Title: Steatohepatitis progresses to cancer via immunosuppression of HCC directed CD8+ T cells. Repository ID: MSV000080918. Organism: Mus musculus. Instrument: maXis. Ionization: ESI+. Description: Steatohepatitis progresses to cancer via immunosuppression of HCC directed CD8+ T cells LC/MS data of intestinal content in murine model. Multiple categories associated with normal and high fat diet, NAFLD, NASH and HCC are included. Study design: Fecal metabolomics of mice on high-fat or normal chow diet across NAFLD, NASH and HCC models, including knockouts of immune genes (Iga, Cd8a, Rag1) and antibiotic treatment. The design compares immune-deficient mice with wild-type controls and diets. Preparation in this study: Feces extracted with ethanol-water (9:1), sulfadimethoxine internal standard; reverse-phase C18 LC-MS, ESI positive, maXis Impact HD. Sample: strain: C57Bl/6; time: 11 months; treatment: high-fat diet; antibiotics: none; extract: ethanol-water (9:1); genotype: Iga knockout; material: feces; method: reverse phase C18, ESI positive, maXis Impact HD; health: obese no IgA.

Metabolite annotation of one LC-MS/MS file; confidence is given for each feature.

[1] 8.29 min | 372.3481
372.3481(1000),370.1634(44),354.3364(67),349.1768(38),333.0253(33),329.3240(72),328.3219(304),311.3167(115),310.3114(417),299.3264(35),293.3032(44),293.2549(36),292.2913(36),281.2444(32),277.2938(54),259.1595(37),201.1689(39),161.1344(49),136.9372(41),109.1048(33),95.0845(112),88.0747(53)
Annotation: Ion formula C22H46NO3+; adduct and structure open.
Annotated peaks: 88.0747: C4H10NO+ | 95.0845: C7H11+ | 310.3114: C20H40NO+ (C2H6O2 lost) | 328.3219: C20H42NO2+ (C2H4O lost) | 354.3364: C22H44NO2+ (H2O lost) | 372.3481: C22H46NO3+ precursor

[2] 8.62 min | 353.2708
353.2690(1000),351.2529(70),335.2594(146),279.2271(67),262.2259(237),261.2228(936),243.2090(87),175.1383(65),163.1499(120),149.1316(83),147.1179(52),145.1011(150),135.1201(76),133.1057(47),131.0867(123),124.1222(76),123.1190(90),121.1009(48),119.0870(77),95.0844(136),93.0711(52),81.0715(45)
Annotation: Likely formula C21H36O4 ([M+H]+, ion C21H37O4+).
Annotated peaks: 93.0711: C7H9+ | 95.0844: C7H11+ | 121.1009: C9H13+ | 131.0867: C10H11+ | 145.1011: C11H13+ | 147.1179: C11H15+ | 149.1316: C11H17+ | 243.2090: C18H27+ | 261.2228: C18H29O+ (C3H8O3 lost) | 335.2594: C21H35O3+ (H2O lost) | 353.2690: C21H37O4+ precursor

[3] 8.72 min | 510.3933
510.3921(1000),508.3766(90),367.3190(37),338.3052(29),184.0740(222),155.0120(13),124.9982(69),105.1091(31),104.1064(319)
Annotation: [M+H]+ of C26H56NO6P. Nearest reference: LPC O-18:0; the fit is partial.
Annotated peaks: 104.1064: C5H14NO+ | 184.0740: C5H15NO4P+ | 510.3921: C26H57NO6P+ precursor

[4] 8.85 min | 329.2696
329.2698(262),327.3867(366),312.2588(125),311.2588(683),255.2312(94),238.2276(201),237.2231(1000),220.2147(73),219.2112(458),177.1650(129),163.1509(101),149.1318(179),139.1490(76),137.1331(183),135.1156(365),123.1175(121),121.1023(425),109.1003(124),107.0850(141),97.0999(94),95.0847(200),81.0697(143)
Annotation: Ion formula C19H37O4+; adduct and structure open.
Annotated peaks: 81.0697: C6H9+ | 95.0847: C7H11+ | 107.0850: C8H11+ | 109.1003: C8H13+ | 121.1023: C9H13+ | 123.1175: C9H15+ | 137.1331: C10H17+ | 139.1490: C10H19+ | 149.1318: C11H17+ | 177.1650: C13H21+ | 219.2112: C16H27+ | 237.2231: C16H29O+ (C3H8O3 lost) | 255.2312: C16H31O2+ (C3H6O2 lost) | 311.2588: C19H35O3+ (H2O lost) | 329.2698: C19H37O4+ precursor

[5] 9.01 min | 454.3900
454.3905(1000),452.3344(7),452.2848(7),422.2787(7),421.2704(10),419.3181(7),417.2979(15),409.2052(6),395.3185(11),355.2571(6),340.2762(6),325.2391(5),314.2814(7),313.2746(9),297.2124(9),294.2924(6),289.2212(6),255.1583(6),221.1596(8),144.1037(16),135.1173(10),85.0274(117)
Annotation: Ion formula C27H52NO4+; adduct and structure open.
Annotated peaks: 85.0274: C4H5O2+ | 135.1173: C10H15+ | 255.1583: C14H23O4+ | 313.2746: C19H37O3+ | 325.2391: C19H33O4+ | 395.3185: C24H43O4+ (C3H9N lost) | 454.3905: C27H52NO4+ precursor

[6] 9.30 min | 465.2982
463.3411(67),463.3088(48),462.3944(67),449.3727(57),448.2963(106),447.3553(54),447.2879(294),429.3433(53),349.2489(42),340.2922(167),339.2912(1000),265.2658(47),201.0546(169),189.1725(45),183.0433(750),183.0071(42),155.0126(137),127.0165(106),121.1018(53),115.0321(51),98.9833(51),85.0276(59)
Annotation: Likely formula C23H45O7P ([M+H]+, ion C23H46O7P+). Class: Glycerophospholipids.
Ranked candidates for C23H45O7P [M+H]+: CCCCCCCCC=CCCCCCCCC(=O)OCC(O)COP(=O)(O)OCC: 0.50 | CCCCCCCCC=CCCCCCCCC(=O)OCC(O)COP(=O)(OC)OC: 0.18 | not listed: 0.32
Annotated peaks: 85.0276: C4H5O2+ | 98.9833: H4O4P+ | 121.1018: C9H13+ | 127.0165: C2H8O4P+ | 339.2912: C21H39O3+ | 349.2489: C18H38O4P+ | 447.2879: C23H44O6P+ (H2O lost)

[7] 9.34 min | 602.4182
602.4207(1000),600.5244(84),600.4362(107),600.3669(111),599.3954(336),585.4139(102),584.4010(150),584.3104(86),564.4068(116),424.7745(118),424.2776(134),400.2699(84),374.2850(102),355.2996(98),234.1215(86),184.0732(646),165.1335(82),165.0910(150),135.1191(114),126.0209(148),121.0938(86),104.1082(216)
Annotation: Lipid: LPC 24:3 (C32H60NO7P, [M+H]+).
Annotated peaks: 104.1082: C5H14NO+ | 165.0910: C10H13O2+ | 184.0732: C5H15NO4P+ | 564.4068: C29H59NO7P+ (C3H2 lost) | 585.4139: C32H60NO6P+• | 602.4207: C32H61NO7P+ precursor

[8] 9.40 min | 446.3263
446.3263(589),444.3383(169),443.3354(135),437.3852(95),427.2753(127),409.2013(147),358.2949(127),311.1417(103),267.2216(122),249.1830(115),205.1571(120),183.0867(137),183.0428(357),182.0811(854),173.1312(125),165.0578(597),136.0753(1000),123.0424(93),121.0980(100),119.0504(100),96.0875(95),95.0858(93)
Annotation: Ion formula C27H44NO4+; adduct and structure open. Class: Carboxylic acids and derivatives.
Annotated peaks: 95.0858: C7H11+ | 119.0504: C8H7O+ | 136.0753: C8H10NO+ | 165.0578: C12H7N+• | 182.0811: C9H12NO3+ | 183.0428: C12H7O2+ | 358.2949: C20H40NO4+ (C7H4 lost) | 446.3263: C27H44NO4+ precursor
